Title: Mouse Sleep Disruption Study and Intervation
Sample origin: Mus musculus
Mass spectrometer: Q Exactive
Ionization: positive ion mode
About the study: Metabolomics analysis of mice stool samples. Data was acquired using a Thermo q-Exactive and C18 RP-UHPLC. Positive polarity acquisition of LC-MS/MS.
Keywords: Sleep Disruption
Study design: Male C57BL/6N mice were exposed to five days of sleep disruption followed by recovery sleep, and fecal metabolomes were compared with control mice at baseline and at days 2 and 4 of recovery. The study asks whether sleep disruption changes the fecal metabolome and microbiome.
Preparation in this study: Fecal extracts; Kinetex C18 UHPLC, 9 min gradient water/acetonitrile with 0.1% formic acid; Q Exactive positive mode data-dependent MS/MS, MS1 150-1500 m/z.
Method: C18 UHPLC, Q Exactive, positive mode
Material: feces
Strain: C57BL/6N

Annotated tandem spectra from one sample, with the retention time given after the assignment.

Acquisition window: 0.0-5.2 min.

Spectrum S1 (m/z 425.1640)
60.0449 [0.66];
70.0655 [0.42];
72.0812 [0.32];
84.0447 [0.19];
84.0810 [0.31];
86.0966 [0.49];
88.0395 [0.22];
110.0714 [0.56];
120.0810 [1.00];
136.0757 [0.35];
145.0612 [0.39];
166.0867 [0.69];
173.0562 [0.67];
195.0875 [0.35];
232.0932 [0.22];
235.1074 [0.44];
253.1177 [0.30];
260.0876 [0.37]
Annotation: C18H25N4O8+; most likely C18H24N4O8 as [M+H]+. No structure assigned. Confidence 0.98. Retention 1.2 min.
Possible structures for C18H24N4O8 [M+H]+ (probability): NC(CC(=O)O)C(=O)NCC(=O)NC(CO)C(=O)NC(Cc1ccccc1)C(=O)O (in silico) 0.05 | NCC(=O)NC(CC(=O)O)C(=O)NC(CO)C(=O)NC(Cc1ccccc1)C(=O)O (in silico) 0.05 | none of these 0.90
Peaks: 60.0449 C2H6NO+ | 70.0655 C4H8N+ | 72.0812 C4H10N+ | 84.0447 C4H6NO+ | 84.0810 C5H10N+ | 86.0966 C5H12N+ | 88.0395 C3H6NO2+ | 110.0714 C5H8N3+ | 136.0757 C8H10NO+ | 145.0612 C5H9N2O3+ | 166.0867 C9H12NO2+ | 173.0562 C6H9N2O4+ | 232.0932 C8H14N3O5+ | 235.1074 C12H15N2O3+ | 253.1177 C12H17N2O4+ | 260.0876 C9H14N3O6+

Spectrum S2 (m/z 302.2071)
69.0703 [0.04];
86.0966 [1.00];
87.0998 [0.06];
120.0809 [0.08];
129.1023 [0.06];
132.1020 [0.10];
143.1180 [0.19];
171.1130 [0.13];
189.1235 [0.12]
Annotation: Level 3: related to the [M+H]+ ion of Leucylvaline, CC(C)CC(N)C(=O)NC(C(=O)O)C(C)C, with +C3H5NO (+71.0371 Da). (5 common, 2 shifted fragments) That gives C14H27N3O4 ([M+H]+). The scaffold is a hypothesis. Retention 2.2 min.
Peaks: 69.0703 C5H9+ | 86.0966 C5H12N+ | 132.1020 C6H14NO2+ | 143.1180 C7H15N2O+ | 189.1235 C8H17N2O3+

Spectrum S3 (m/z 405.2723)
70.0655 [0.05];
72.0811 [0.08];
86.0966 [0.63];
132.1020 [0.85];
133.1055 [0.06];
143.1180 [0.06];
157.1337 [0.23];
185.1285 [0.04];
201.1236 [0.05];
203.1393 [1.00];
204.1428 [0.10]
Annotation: Ion formula C18H37N4O6+; adduct and structure open. Confidence 0.93. Retention 0.7 min.
Peaks: 70.0655 C4H8N+ | 72.0811 C4H10N+ | 86.0966 C5H12N+ | 132.1020 C6H14NO2+ | 143.1180 C7H15N2O+ | 157.1337 C8H17N2O+ | 185.1285 C9H17N2O2+ | 201.1236 C9H17N2O3+ | 203.1393 C9H19N2O3+

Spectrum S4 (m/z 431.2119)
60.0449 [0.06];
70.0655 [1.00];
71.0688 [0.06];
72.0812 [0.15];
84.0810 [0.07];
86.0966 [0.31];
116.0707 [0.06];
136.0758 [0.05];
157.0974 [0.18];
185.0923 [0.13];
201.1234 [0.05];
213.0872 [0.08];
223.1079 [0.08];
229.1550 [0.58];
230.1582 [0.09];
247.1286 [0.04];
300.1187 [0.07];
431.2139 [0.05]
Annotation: C18H31N4O8+; most likely C18H30N4O8 as [M+H]+. No structure assigned. Confidence 0.99. Retention 1.7 min.
Peaks: 60.0449 C2H6NO+ | 70.0655 C4H8N+ | 72.0812 C4H10N+ | 84.0810 C5H10N+ | 86.0966 C5H12N+ | 116.0707 C5H10NO2+ | 136.0758 C8H10NO+ | 157.0974 C7H13N2O2+ | 185.0923 C8H13N2O3+ | 201.1234 C9H17N2O3+ | 213.0872 C9H13N2O4+ | 223.1079 C11H15N2O3+ | 229.1550 C11H21N2O3+ | 247.1286 C10H19N2O5+ | 300.1187 C12H18N3O6+ | 431.2139 C18H31N4O8+ (precursor)

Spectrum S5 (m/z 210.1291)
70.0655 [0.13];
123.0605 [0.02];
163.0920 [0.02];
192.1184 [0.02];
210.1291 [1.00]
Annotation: C12H17FNO+; most likely C12H16FNO as [M+H]+. No structure assigned. Confidence 0.92. Retention 1.8 min.
Possible structures for C12H16FNO [M+H]+ (probability): [(3S,4R)-4-(4-fluorophenyl)piperidin-3-yl]methanol, OCC1CNCCC1c1ccc(F)cc1 0.18 | none of these 0.82
Peaks: 70.0655 C4H8N+ | 123.0605 C8H8F+ loss of C4H9NO | 163.0920 C11H12F+ loss of CH5NO | 192.1184 C12H15FN+ loss of H2O | 210.1291 C12H17FNO+ (precursor)

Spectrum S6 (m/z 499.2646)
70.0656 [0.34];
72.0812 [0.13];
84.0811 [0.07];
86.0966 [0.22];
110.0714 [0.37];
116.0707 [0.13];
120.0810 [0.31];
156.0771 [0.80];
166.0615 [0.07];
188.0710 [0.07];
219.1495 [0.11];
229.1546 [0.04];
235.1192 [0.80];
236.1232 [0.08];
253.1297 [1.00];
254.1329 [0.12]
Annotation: Ion formula C25H35N6O5+; adduct and structure open. Confidence 1.00. Retention 1.1 min.
Peaks: 70.0656 C4H8N+ | 72.0812 C4H10N+ | 84.0811 C5H10N+ | 86.0966 C5H12N+ | 110.0714 C5H8N3+ | 116.0707 C5H10NO2+ | 156.0771 C6H10N3O2+ | 166.0615 C7H8N3O2+ | 188.0710 C11H10NO2+ | 219.1495 C13H19N2O+ | 229.1546 C11H21N2O3+ | 235.1192 C11H15N4O2+ | 253.1297 C11H17N4O3+

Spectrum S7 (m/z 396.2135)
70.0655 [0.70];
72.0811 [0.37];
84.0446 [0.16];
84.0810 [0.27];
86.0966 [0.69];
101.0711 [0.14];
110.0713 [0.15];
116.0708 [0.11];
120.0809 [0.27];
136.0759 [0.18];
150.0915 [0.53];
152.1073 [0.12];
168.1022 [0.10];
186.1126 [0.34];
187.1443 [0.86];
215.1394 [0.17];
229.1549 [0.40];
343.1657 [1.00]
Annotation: C19H30N3O6+; most likely C19H29N3O6 as [M+H]+. No structure assigned. Confidence 0.97. Retention 1.8 min.
Peaks: 70.0655 C4H8N+ | 72.0811 C4H10N+ | 84.0446 C4H6NO+ | 84.0810 C5H10N+ | 86.0966 C5H12N+ | 101.0711 C4H9N2O+ | 110.0713 C5H8N3+ | 116.0708 C5H10NO2+ | 136.0759 C8H10NO+ | 150.0915 C9H12NO+ | 152.1073 C9H14NO+ | 168.1022 C9H14NO2+ | 186.1126 C9H16NO3+ | 187.1443 C9H19N2O2+ | 215.1394 C10H19N2O3+ | 229.1549 C11H21N2O3+ | 343.1657 C19H23N2O4+ loss of 2 H2O + NH3

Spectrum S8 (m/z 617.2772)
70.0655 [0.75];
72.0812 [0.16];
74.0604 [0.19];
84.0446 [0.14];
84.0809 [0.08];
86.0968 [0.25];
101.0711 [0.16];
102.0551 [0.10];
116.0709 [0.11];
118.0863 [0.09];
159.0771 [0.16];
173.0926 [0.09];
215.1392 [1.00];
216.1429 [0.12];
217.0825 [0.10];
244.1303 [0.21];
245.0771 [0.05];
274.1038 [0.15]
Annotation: C25H41N6O12+; most likely C25H40N6O12 as [M+H]+. No structure assigned. Confidence 0.96. Retention 1.3 min.
Peaks: 70.0655 C4H8N+ | 72.0812 C4H10N+ | 74.0604 C3H8NO+ | 84.0446 C4H6NO+ | 84.0809 C5H10N+ | 86.0968 C5H12N+ | 101.0711 C4H9N2O+ | 102.0551 C4H8NO2+ | 116.0709 C5H10NO2+ | 118.0863 C5H12NO2+ | 159.0771 C6H11N2O3+ | 173.0926 C7H13N2O3+ | 215.1392 C10H19N2O3+ | 244.1303 C10H18N3O4+ | 274.1038 C10H16N3O6+

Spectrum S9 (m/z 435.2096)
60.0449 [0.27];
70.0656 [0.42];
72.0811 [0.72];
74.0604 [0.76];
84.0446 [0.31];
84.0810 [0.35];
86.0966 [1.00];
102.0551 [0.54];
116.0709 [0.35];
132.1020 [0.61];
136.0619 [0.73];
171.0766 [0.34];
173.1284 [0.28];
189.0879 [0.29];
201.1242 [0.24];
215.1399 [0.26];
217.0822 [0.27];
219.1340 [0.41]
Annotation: C17H31N4O9+; most likely C17H30N4O9 as [M+H]+. No structure assigned. Confidence 0.97. Retention 1.1 min.
Peaks: 60.0449 C2H6NO+ | 70.0656 C4H8N+ | 72.0811 C4H10N+ | 74.0604 C3H8NO+ | 84.0446 C4H6NO+ | 84.0810 C5H10N+ | 86.0966 C5H12N+ | 102.0551 C4H8NO2+ | 116.0709 C5H10NO2+ | 132.1020 C6H14NO2+ | 171.0766 C7H11N2O3+ | 173.1284 C8H17N2O2+ | 189.0879 C7H13N2O4+ | 201.1242 C9H17N2O3+ | 215.1399 C10H19N2O3+ | 217.0822 C8H13N2O5+ | 219.1340 C9H19N2O4+

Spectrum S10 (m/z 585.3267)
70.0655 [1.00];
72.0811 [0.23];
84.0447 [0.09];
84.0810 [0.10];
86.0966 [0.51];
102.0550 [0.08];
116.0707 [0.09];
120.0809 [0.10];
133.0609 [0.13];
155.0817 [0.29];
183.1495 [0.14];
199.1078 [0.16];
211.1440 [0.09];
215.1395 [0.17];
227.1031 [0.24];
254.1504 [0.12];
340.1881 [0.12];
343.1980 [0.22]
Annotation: C26H45N6O9+; most likely C26H44N6O9 as [M+H]+. No structure assigned. Confidence 1.00. Retention 2.2 min.
Peaks: 70.0655 C4H8N+ | 72.0811 C4H10N+ | 84.0447 C4H6NO+ | 84.0810 C5H10N+ | 86.0966 C5H12N+ | 102.0550 C4H8NO2+ | 116.0707 C5H10NO2+ | 133.0609 C4H9N2O3+ | 155.0817 C7H11N2O2+ | 183.1495 C10H19N2O+ | 199.1078 C9H15N2O3+ | 211.1440 C11H19N2O2+ | 215.1395 C10H19N2O3+ | 254.1504 C12H20N3O3+ | 340.1881 C16H26N3O5+

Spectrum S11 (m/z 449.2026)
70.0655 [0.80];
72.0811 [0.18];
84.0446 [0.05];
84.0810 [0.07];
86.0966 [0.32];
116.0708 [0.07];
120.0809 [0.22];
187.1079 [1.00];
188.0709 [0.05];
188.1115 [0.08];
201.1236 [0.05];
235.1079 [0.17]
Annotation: C21H29N4O7+; most likely C21H28N4O7 as [M+H]+. No structure assigned. Confidence 0.95. Retention 2.0 min.
Possible structures for C21H28N4O7 [M+H]+ (probability): CC(NC(=O)C1CCCN1C(=O)C(Cc1ccccc1)NC(=O)C(N)CC(=O)O)C(=O)O (in silico) 0.23 | none of these 0.77
Peaks: 70.0655 C4H8N+ | 72.0811 C4H10N+ | 84.0446 C4H6NO+ | 84.0810 C5H10N+ | 86.0966 C5H12N+ | 116.0708 C5H10NO2+ | 187.1079 C8H15N2O3+ | 188.0709 C11H10NO2+ | 201.1236 C9H17N2O3+ | 235.1079 C12H15N2O3+

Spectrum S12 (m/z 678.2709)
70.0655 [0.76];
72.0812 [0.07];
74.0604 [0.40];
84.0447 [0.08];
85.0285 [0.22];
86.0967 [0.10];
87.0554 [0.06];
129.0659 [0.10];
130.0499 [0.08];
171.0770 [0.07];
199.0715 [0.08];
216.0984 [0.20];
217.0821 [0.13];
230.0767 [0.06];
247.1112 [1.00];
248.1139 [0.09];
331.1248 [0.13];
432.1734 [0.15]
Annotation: C26H44N7O12S+; most likely C26H43N7O12S as [M+H]+. No structure assigned. Confidence 0.96. Retention 1.4 min.
Peaks: 70.0655 C4H8N+ | 72.0812 C4H10N+ | 74.0604 C3H8NO+ | 84.0447 C4H6NO+ | 85.0285 C4H5O2+ | 86.0967 C5H12N+ | 87.0554 C3H7N2O+ | 129.0659 C5H9N2O2+ | 130.0499 C5H8NO3+ | 171.0770 C7H11N2O3+ | 199.0715 C8H11N2O4+ | 217.0821 C8H13N2O5+ | 230.0767 C8H12N3O5+ | 432.1734 C16H26N5O9+

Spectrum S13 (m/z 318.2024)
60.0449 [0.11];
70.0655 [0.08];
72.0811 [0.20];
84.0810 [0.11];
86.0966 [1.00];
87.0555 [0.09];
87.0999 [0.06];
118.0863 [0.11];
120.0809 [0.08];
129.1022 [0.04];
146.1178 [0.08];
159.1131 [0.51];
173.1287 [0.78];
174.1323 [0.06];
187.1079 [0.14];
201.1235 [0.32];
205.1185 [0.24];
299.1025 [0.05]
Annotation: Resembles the [M+H]+ spectrum of Ser-Ile (CCC(C)C(NC(=O)C(N)CO)C(=O)O, m/z 219.1339); the precursor differs by +C5H9NO. 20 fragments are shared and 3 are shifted. So [M+H]+ of C14H27N3O5. The scaffold is a hypothesis. Retention 1.9 min.
Peaks: 60.0449 C2H6NO+ | 70.0655 C4H8N+ | 72.0811 C4H10N+ | 84.0810 C5H10N+ | 86.0966 C5H12N+ | 87.0555 C3H7N2O+ | 118.0863 C5H12NO2+ | 159.1131 C7H15N2O2+ | 173.1287 C8H17N2O2+ | 187.1079 C8H15N2O3+ | 201.1235 C9H17N2O3+

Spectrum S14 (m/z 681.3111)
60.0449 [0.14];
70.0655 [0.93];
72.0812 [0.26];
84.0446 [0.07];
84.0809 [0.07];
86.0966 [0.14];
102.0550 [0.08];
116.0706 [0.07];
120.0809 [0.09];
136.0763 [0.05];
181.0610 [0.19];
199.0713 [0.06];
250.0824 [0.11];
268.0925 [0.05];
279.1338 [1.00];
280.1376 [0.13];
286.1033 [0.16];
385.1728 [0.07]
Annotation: C30H45N6O12+; most likely C30H44N6O12 as [M+H]+. No structure assigned. Likely class: Polypeptides. Confidence 0.97. Retention 2.0 min.
Possible structures for C30H44N6O12 [M+H]+ (probability): CC(C)C(NC(=O)C(CO)NC(=O)C(CO)NC(=O)C(N)CCC(=O)O)C(=O)N1CCCC1C(=O)NC(Cc1ccc(O)cc1)C(=O)O (in silico) 0.19 | none of these 0.81
Peaks: 60.0449 C2H6NO+ | 70.0655 C4H8N+ | 72.0812 C4H10N+ | 84.0446 C4H6NO+ | 84.0809 C5H10N+ | 86.0966 C5H12N+ | 102.0550 C4H8NO2+ | 116.0706 C5H10NO2+ | 136.0763 C8H10NO+ | 181.0610 C8H9N2O3+ | 199.0713 C8H11N2O4+ | 250.0824 C11H12N3O4+ | 268.0925 C11H14N3O5+ | 279.1338 C14H19N2O4+ | 286.1033 C11H16N3O6+

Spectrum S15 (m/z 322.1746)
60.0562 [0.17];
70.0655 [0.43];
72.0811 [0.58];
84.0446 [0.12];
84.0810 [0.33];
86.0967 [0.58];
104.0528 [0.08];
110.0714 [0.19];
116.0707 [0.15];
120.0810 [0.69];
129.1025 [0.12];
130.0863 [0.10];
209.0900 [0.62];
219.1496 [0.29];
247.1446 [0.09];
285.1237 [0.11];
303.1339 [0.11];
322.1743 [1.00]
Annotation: C14H25N3NaO4+; most likely C14H25N3O4 as [M+Na]+. No structure assigned. This ion alone may not settle the call. Confidence 0.91. Retention 1.2 min.
Peaks: 70.0655 C4H8N+ | 72.0811 C4H10N+ | 84.0446 C4H6NO+ | 84.0810 C5H10N+ | 86.0967 C5H12N+ | 110.0714 C5H8N3+ | 116.0707 C5H10NO2+ | 129.1025 C6H13N2O+ | 130.0863 C6H12NO2+ | 209.0900 C8H14N2NaO3+ | 219.1496 C13H19N2O+ | 247.1446 C14H19N2O2+ loss of H6NNaO2 | 322.1743 C14H25N3NaO4+ (precursor)

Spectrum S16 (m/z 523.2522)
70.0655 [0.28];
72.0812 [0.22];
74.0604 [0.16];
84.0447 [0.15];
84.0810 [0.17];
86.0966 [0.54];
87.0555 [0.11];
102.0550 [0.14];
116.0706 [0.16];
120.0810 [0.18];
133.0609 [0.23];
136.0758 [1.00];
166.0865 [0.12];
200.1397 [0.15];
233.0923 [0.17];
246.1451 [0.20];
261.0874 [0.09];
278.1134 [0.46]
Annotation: C23H35N6O8+; most likely C23H34N6O8 as [M+H]+. No structure assigned. Confidence 0.99. Retention 1.7 min.
Possible structures for C23H34N6O8 [M+H]+ (probability): CC(C)CC(NC(=O)C(CC(N)=O)NC(=O)C(N)Cc1ccc(O)cc1)C(=O)NC(CC(N)=O)C(=O)O (in silico) 0.12 | CCC(C)C(NC(=O)C(CC(N)=O)NC(=O)C(N)Cc1ccc(O)cc1)C(=O)NC(CC(N)=O)C(=O)O (in silico) 0.04 | none of these 0.84
Peaks: 70.0655 C4H8N+ | 72.0812 C4H10N+ | 74.0604 C3H8NO+ | 84.0447 C4H6NO+ | 84.0810 C5H10N+ | 86.0966 C5H12N+ | 87.0555 C3H7N2O+ | 102.0550 C4H8NO2+ | 116.0706 C5H10NO2+ | 133.0609 C4H9N2O3+ | 136.0758 C8H10NO+ | 166.0865 C9H12NO2+ | 200.1397 C9H18N3O2+ | 233.0923 C12H13N2O3+ | 246.1451 C10H20N3O4+ | 278.1134 C13H16N3O4+

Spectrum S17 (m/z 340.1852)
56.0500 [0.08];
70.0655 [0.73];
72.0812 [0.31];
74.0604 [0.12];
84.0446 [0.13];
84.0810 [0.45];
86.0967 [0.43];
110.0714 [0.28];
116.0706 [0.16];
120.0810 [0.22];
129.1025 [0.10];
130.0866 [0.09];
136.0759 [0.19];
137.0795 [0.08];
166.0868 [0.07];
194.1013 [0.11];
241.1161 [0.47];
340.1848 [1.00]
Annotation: C14H27N3NaO5+; most likely C14H27N3O5 as [M+Na]+. No structure assigned. Confidence 0.91. Retention 1.5 min.
Peaks: 56.0500 C3H6N+ | 70.0655 C4H8N+ | 72.0812 C4H10N+ | 74.0604 C3H8NO+ | 84.0446 C4H6NO+ | 84.0810 C5H10N+ | 86.0967 C5H12N+ | 110.0714 C5H8N3+ | 116.0706 C5H10NO2+ | 129.1025 C6H13N2O+ | 130.0866 C6H12NO2+ | 136.0759 C8H10NO+ | 166.0868 C9H12NO2+ | 241.1161 C9H18N2NaO4+ loss of C5H9NO | 340.1848 C14H27N3NaO5+ (precursor)

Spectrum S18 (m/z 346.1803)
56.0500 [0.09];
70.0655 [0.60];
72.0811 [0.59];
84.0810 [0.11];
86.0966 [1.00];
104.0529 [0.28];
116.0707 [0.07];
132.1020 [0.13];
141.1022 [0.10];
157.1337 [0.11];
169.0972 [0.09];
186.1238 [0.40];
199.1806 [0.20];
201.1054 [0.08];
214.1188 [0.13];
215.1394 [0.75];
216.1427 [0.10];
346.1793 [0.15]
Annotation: C15H28N3O4S+; most likely C15H27N3O4S as [M+H]+. No structure assigned. Confidence 0.98. Retention 1.8 min.
Possible structures for C15H27N3O4S [M+H]+ (probability): Met-Pro-Val, CSCCC(N)C(=O)N1CCCC1C(=O)NC(C(=O)O)C(C)C 0.32 | none of these 0.68
Peaks: 56.0500 C3H6N+ | 70.0655 C4H8N+ | 72.0811 C4H10N+ | 84.0810 C5H10N+ | 86.0966 C5H12N+ | 104.0529 C4H10NS+ | 116.0707 C5H10NO2+ | 132.1020 C6H14NO2+ | 141.1022 C7H13N2O+ | 157.1337 C8H17N2O+ | 169.0972 C8H13N2O2+ | 186.1238 C8H16N3O2+ | 199.1806 C11H23N2O+ | 201.1054 C9H17N2OS+ | 214.1188 C9H16N3O3+ | 215.1394 C10H19N2O3+ | 346.1793 C15H28N3O4S+ (precursor)

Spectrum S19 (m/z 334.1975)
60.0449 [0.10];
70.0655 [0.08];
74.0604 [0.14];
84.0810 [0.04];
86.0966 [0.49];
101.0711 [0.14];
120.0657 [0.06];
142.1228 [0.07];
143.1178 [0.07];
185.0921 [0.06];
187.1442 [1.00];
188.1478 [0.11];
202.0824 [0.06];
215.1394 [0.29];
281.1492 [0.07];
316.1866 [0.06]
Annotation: C14H28N3O6+; most likely C14H27N3O6 as [M+H]+. No structure assigned. Confidence 0.97. Retention 0.6 min.
Possible structures for C14H27N3O6 [M+H]+ (probability): Thr-Leu-Thr, CC(C)CC(NC(=O)C(N)C(C)O)C(=O)NC(C(=O)O)C(C)O 0.19 | Thr-Ile-Thr, CCC(C)C(NC(=O)C(N)C(C)O)C(=O)NC(C(=O)O)C(C)O 0.11 | none of these 0.70
Peaks: 60.0449 C2H6NO+ | 70.0655 C4H8N+ | 74.0604 C3H8NO+ | 84.0810 C5H10N+ | 86.0966 C5H12N+ | 101.0711 C4H9N2O+ | 142.1228 C8H16NO+ | 143.1178 C7H15N2O+ | 185.0921 C8H13N2O3+ | 187.1442 C9H19N2O2+ | 202.0824 C7H12N3O4+ | 215.1394 C10H19N2O3+ | 281.1492 C14H21N2O4+ loss of 2 H2O + NH3 | 316.1866 C14H26N3O5+ loss of H2O

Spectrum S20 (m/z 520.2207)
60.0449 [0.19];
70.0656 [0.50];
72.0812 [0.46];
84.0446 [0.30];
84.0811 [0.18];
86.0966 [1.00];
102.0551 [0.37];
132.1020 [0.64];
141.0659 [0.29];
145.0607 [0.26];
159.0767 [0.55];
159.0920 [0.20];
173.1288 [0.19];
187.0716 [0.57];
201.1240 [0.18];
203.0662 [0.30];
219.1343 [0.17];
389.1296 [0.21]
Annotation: C20H34N5O11+; most likely C20H33N5O11 as [M+H]+. No structure assigned. Confidence 0.99. Retention 1.3 min.
Peaks: 60.0449 C2H6NO+ | 70.0656 C4H8N+ | 72.0812 C4H10N+ | 84.0446 C4H6NO+ | 84.0811 C5H10N+ | 86.0966 C5H12N+ | 102.0551 C4H8NO2+ | 132.1020 C6H14NO2+ | 141.0659 C6H9N2O2+ | 145.0607 C5H9N2O3+ | 159.0767 C6H11N2O3+ | 159.0920 C10H11N2+ | 173.1288 C8H17N2O2+ | 187.0716 C7H11N2O4+ | 201.1240 C9H17N2O3+ | 203.0662 C7H11N2O5+ | 219.1343 C9H19N2O4+ | 389.1296 C14H21N4O9+

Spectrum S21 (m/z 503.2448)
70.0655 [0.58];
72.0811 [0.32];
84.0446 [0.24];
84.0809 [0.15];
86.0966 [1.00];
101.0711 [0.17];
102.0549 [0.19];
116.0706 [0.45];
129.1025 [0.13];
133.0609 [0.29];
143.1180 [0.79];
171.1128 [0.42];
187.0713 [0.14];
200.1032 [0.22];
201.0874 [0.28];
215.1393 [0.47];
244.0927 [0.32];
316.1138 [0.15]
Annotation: C20H35N6O9+; most likely C20H34N6O9 as [M+H]+. No structure assigned. Confidence 0.91. Retention 0.8 min.
Peaks: 70.0655 C4H8N+ | 72.0811 C4H10N+ | 84.0446 C4H6NO+ | 84.0809 C5H10N+ | 86.0966 C5H12N+ | 101.0711 C4H9N2O+ | 102.0549 C4H8NO2+ | 116.0706 C5H10NO2+ | 129.1025 C6H13N2O+ | 133.0609 C4H9N2O3+ | 143.1180 C7H15N2O+ | 171.1128 C8H15N2O2+ | 187.0713 C7H11N2O4+ | 200.1032 C8H14N3O3+ | 215.1393 C10H19N2O3+ | 244.0927 C9H14N3O5+ | 316.1138 C12H18N3O7+

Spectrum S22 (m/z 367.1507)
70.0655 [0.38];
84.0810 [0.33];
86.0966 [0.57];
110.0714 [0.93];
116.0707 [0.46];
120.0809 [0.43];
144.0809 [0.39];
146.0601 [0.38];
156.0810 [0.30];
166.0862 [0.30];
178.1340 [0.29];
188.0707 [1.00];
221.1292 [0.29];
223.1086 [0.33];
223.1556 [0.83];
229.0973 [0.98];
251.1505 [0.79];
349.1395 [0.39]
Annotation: C17H23N2O7+; most likely C17H22N2O7 as [M+H]+. No structure assigned. Confidence 0.96. Retention 1.1 min.
Possible structures for C17H22N2O7 [M+H]+ (probability): 1-beta-D-Glucopyranosyl-L-tryptophan, NC(Cc1cn(C2OC(CO)C(O)C(O)C2O)c2ccccc12)C(=O)O 0.09 | Tryptophan 2-C-mannoside, NC(Cc1c(C2OC(CO)C(O)C(O)C2O)[nH]c2ccccc12)C(=O)O 0.06 | none of these 0.85
Peaks: 70.0655 C4H8N+ | 84.0810 C5H10N+ | 86.0966 C5H12N+ | 116.0707 C5H10NO2+ | 144.0809 C10H10N+ | 146.0601 C9H8NO+ | 156.0810 C11H10N+ | 166.0862 C9H12NO2+ | 188.0707 C11H10NO2+ | 221.1292 C12H17N2O2+ | 223.1086 C11H15N2O3+ | 223.1556 C13H21NO2+• | 229.0973 C13H13N2O2+ | 349.1395 C17H21N2O6+ loss of H2O

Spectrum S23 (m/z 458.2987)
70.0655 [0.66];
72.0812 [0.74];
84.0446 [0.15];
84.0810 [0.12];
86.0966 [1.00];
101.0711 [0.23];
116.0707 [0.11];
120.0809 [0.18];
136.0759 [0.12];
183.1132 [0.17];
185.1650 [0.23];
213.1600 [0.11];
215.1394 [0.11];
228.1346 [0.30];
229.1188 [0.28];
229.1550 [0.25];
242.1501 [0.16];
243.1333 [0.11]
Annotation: C21H40N5O6+; most likely C21H39N5O6 as [M+H]+. No structure assigned. Confidence 0.96. Retention 2.2 min.
Peaks: 70.0655 C4H8N+ | 72.0812 C4H10N+ | 84.0446 C4H6NO+ | 84.0810 C5H10N+ | 86.0966 C5H12N+ | 101.0711 C4H9N2O+ | 116.0707 C5H10NO2+ | 136.0759 C8H10NO+ | 183.1132 C9H15N2O2+ | 185.1650 C10H21N2O+ | 213.1600 C11H21N2O2+ | 215.1394 C10H19N2O3+ | 228.1346 C10H18N3O3+ | 229.1188 C10H17N2O4+ | 229.1550 C11H21N2O3+ | 242.1501 C11H20N3O3+ | 243.1333 C11H19N2O4+

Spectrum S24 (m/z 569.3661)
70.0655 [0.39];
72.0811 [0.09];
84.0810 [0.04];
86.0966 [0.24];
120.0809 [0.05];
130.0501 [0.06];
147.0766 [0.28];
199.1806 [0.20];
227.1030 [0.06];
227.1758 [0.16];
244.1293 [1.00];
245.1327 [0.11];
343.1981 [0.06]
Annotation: C27H49N6O7+; most likely C27H48N6O7 as [M+H]+. No structure assigned. Confidence 0.95. Retention 2.3 min.
Peaks: 70.0655 C4H8N+ | 72.0811 C4H10N+ | 84.0810 C5H10N+ | 86.0966 C5H12N+ | 130.0501 C5H8NO3+ | 147.0766 C5H11N2O3+ | 199.1806 C11H23N2O+ | 227.1758 C12H23N2O2+ | 244.1293 C10H18N3O4+ | 343.1981 C15H27N4O5+

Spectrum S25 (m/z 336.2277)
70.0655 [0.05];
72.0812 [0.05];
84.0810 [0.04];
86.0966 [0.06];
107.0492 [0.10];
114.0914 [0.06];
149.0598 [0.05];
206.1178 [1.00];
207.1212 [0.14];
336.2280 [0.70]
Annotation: C18H30N3O3+; most likely C18H29N3O3 as [M+H]+. No structure assigned. Confidence 0.97. Retention 1.5 min.
Possible structures for C18H29N3O3 [M+H]+ (probability): CC(=O)NCCCCNCCCNC(=O)CCc1ccc(O)cc1 (in silico) 0.22 | none of these 0.78
Peaks: 70.0655 C4H8N+ | 72.0812 C4H10N+ | 84.0810 C5H10N+ | 86.0966 C5H12N+ | 107.0492 C7H7O+ | 114.0914 C6H12NO+ | 149.0598 C9H9O2+ | 206.1178 C12H16NO2+ | 336.2280 C18H30N3O3+ (precursor)

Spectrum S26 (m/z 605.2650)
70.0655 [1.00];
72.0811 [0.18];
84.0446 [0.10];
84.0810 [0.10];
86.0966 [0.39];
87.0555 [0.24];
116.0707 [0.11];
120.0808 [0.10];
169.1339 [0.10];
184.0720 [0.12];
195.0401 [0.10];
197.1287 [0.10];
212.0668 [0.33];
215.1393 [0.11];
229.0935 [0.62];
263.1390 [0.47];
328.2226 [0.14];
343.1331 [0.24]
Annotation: C26H37N8O9+; most likely C26H36N8O9 as [M+H]+. No structure assigned. Confidence 0.92. Retention 2.0 min.
Possible structures for C26H36N8O9 [M+H]+ (probability): NC(=O)CC(N)C(=O)NC(CC(N)=O)C(=O)NC(CC(N)=O)C(=O)N1CCCC1C(=O)NC(Cc1ccccc1)C(=O)O (in silico) 0.22 | none of these 0.78
Peaks: 70.0655 C4H8N+ | 72.0811 C4H10N+ | 84.0446 C4H6NO+ | 84.0810 C5H10N+ | 86.0966 C5H12N+ | 87.0555 C3H7N2O+ | 116.0707 C5H10NO2+ | 169.1339 C9H17N2O+ | 184.0720 C7H10N3O3+ | 195.0401 C8H7N2O4+ | 197.1287 C10H17N2O2+ | 212.0668 C8H10N3O4+ | 215.1393 C10H19N2O3+ | 263.1390 C14H19N2O3+ | 328.2226 C16H30N3O4+

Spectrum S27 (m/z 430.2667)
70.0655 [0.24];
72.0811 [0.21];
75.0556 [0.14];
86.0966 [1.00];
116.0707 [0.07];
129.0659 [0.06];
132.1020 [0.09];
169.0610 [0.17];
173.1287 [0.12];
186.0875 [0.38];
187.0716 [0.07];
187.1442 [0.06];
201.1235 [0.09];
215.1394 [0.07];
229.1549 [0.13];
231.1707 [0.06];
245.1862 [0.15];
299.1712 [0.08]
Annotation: C19H36N5O6+; most likely C19H35N5O6 as [M+H]+. No structure assigned. Confidence 0.93. Retention 2.2 min.
Peaks: 70.0655 C4H8N+ | 72.0811 C4H10N+ | 75.0556 C2H7N2O+ | 86.0966 C5H12N+ | 116.0707 C5H10NO2+ | 129.0659 C5H9N2O2+ | 132.1020 C6H14NO2+ | 169.0610 C7H9N2O3+ | 173.1287 C8H17N2O2+ | 186.0875 C7H12N3O3+ | 187.0716 C7H11N2O4+ | 187.1442 C9H19N2O2+ | 201.1235 C9H17N2O3+ | 215.1394 C10H19N2O3+ | 229.1549 C11H21N2O3+ | 231.1707 C11H23N2O3+ | 245.1862 C12H25N2O3+ | 299.1712 C13H23N4O4+

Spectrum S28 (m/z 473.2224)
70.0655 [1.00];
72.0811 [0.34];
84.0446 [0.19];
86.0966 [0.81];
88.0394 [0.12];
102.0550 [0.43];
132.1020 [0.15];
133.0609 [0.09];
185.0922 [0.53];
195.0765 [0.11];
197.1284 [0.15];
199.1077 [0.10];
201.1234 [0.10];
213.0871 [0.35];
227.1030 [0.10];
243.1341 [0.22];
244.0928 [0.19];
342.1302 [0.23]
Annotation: C20H33N4O9+; most likely C20H32N4O9 as [M+H]+. No structure assigned. Confidence 0.96. Retention 1.9 min.
Peaks: 70.0655 C4H8N+ | 72.0811 C4H10N+ | 84.0446 C4H6NO+ | 86.0966 C5H12N+ | 88.0394 C3H6NO2+ | 102.0550 C4H8NO2+ | 132.1020 C6H14NO2+ | 133.0609 C4H9N2O3+ | 185.0922 C8H13N2O3+ | 195.0765 C9H11N2O3+ | 197.1284 C10H17N2O2+ | 199.1077 C9H15N2O3+ | 201.1234 C9H17N2O3+ | 213.0871 C9H13N2O4+ | 227.1030 C10H15N2O4+ | 243.1341 C11H19N2O4+ | 244.0928 C9H14N3O5+ | 342.1302 C14H20N3O7+

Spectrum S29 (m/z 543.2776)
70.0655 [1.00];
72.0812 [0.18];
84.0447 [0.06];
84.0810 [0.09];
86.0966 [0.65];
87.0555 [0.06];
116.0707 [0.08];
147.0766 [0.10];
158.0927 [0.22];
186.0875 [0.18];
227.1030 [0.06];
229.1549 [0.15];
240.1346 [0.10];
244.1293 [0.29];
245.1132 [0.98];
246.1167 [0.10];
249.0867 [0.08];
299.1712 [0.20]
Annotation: C23H39N6O9+; most likely C23H38N6O9 as [M+H]+. No structure assigned. Confidence 0.96. Retention 1.7 min.
Possible structures for C23H38N6O9 [M+H]+ (probability): CC(C)CC(NC(=O)C(C)NC(=O)C(N)CC(N)=O)C(=O)N1CCCC1C(=O)NC(CCC(=O)O)C(=O)O 0.11 | none of these 0.89
Peaks: 70.0655 C4H8N+ | 72.0812 C4H10N+ | 84.0447 C4H6NO+ | 84.0810 C5H10N+ | 86.0966 C5H12N+ | 87.0555 C3H7N2O+ | 116.0707 C5H10NO2+ | 147.0766 C5H11N2O3+ | 158.0927 C6H12N3O2+ | 186.0875 C7H12N3O3+ | 229.1549 C11H21N2O3+ | 240.1346 C11H18N3O3+ | 244.1293 C10H18N3O4+ | 245.1132 C10H17N2O5+ | 249.0867 C12H13N2O4+
